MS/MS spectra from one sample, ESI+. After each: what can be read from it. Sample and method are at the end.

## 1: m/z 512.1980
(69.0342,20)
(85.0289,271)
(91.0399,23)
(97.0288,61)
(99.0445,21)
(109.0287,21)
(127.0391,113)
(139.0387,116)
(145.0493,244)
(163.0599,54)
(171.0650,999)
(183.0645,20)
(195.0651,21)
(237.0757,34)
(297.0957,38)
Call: Ion C20H34NO14+, likely [M+NH4]+ of C20H30O14; structure open. Likely class: Organooxygen compounds. Observed at 141 s.
Annotated peaks: 85.0289 C4H5O2+; 97.0288 C5H5O2+; 139.0387 C7H7O3+; 145.0493 C6H9O4+; 163.0599 C6H11O5+; 171.0650 C8H11O4+

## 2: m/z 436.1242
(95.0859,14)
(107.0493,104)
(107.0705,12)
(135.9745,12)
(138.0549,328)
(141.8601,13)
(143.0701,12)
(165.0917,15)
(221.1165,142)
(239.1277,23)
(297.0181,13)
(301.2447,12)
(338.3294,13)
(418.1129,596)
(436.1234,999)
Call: Formula only (level 4): C20H21NO10, [M+H]+. Observed at 146 s.
Annotated peaks: 107.0493 C7H7O+; 138.0549 C7H8NO2+; 221.1165 C13H17O3+; 418.1129 C20H20NO9+ (loss of H2O); 436.1234 precursor

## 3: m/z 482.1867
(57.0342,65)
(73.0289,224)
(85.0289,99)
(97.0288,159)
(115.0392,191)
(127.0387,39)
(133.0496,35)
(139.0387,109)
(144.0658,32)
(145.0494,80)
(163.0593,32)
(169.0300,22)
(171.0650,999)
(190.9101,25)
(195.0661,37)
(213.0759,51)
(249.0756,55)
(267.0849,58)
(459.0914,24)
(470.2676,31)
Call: Level 3: related to the [M+NH4]+ ion of Gaultherin, COC(=O)c1ccccc1OC1OC(COC2OCC(O)C(O)C2O)C(O)C(O)C1O, with +H2O (+18.0106 Da). Ion formula C19H32NO13+. Treat the relationship as a lead only. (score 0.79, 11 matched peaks). Observed at 158 s.
Annotated peaks: 57.0342 C3H5O+; 73.0289 C3H5O2+; 85.0289 C4H5O2+; 97.0288 C5H5O2+; 115.0392 C5H7O3+; 133.0496 C5H9O4+; 139.0387 C7H7O3+; 145.0494 C6H9O4+; 171.0650 C8H11O4+

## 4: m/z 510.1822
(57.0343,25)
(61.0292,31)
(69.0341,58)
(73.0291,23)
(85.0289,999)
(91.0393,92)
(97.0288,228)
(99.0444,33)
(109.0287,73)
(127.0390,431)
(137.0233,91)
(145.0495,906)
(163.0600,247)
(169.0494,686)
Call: Composition C20H32NO14+; not identified further. Observed at 169 s.
Annotated peaks: 69.0341 C4H5O+; 85.0289 C4H5O2+; 91.0393 C3H7O3+; 97.0288 C5H5O2+; 109.0287 C6H5O2+; 137.0233 C7H5O3+; 145.0495 C6H9O4+; 163.0600 C6H11O5+; 169.0494 C8H9O4+

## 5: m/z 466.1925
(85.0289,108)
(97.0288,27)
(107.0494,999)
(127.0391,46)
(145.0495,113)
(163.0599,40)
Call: Ion C19H32NO12+, likely [M+NH4]+ of C19H28O12; structure open. Observed at 190 s.
Annotated peaks: 85.0289 C4H5O2+; 107.0494 C7H7O+; 145.0495 C6H9O4+

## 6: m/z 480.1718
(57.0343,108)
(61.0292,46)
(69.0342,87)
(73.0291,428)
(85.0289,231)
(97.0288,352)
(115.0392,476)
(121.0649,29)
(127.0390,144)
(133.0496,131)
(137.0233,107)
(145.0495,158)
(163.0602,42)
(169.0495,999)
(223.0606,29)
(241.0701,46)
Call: Level 3: related to the [M+NH4]+ ion of Gaultherin, COC(=O)c1ccccc1OC1OC(COC2OCC(O)C(O)C2O)C(O)C(O)C1O, with +O (+15.9949 Da). So [M+NH4]+ of C19H26O13. Most simply an extra oxygen (hydroxylated or oxidized form), position undetermined. Observed at 191 s.
Annotated peaks: 57.0343 C3H5O+; 61.0292 C2H5O2+; 69.0342 C4H5O+; 73.0291 C3H5O2+; 85.0289 C4H5O2+; 97.0288 C5H5O2+; 115.0392 C5H7O3+; 133.0496 C5H9O4+; 137.0233 C7H5O3+; 145.0495 C6H9O4+; 163.0602 C6H11O5+; 169.0495 C8H9O4+; 223.0606 C11H11O5+; 241.0701 C11H13O6+

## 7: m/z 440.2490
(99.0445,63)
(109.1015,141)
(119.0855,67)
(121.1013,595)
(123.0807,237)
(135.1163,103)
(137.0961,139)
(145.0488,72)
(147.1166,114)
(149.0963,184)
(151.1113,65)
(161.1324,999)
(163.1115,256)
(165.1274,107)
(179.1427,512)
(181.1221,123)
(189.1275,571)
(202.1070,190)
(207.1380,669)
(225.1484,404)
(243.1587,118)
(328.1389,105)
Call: Ion C19H38NO10+, likely [M+NH4]+ of C19H34O10; structure open. Observed at 194 s.
Annotated peaks: 99.0445 C5H7O2+; 109.1015 C8H13+; 119.0855 C9H11+; 121.1013 C9H13+; 123.0807 C8H11O+; 135.1163 C10H15+; 137.0961 C9H13O+; 147.1166 C11H15+; 149.0963 C10H13O+; 151.1113 C10H15O+; 161.1324 C12H17+; 163.1115 C11H15O+; 165.1274 C11H17O+; 179.1427 C12H19O+; 181.1221 C11H17O2+; 189.1275 C13H17O+; 202.1070 C9H16NO4+; 207.1380 C13H19O2+; 225.1484 C13H21O3+; 243.1587 C13H23O4+

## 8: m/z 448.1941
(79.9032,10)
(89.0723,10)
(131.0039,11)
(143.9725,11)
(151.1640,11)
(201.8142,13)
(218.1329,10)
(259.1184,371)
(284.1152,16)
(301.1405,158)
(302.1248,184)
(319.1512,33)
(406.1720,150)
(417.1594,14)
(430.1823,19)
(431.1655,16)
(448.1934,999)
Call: Ion C19H26N7O6+, likely [M+H]+ of C19H25N7O6; structure open. Likely class: Carboxylic acids and derivatives. Observed at 195 s.
Annotated peaks: 284.1152 C14H14N5O2+; 302.1248 C14H16N5O3+; 319.1512 C14H19N6O3+; 406.1720 C18H24N5O6+ (loss of CH2N2); 430.1823 C19H24N7O5+ (loss of H2O); 448.1934 precursor
Candidates for C19H25N7O6 [M+H]+, with the chance of each: NC1=NC2NCC(CNc3ccc(C(=O)NC(CCC(=O)O)C(=O)O)cc3)NC2C(=O)N1 0.57; something else 0.43

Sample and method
Source: Chamaedorea metallica
Instrument: Orbitrap Fusion
Material: leaf
Setting: botanical garden, adult live plants
Study: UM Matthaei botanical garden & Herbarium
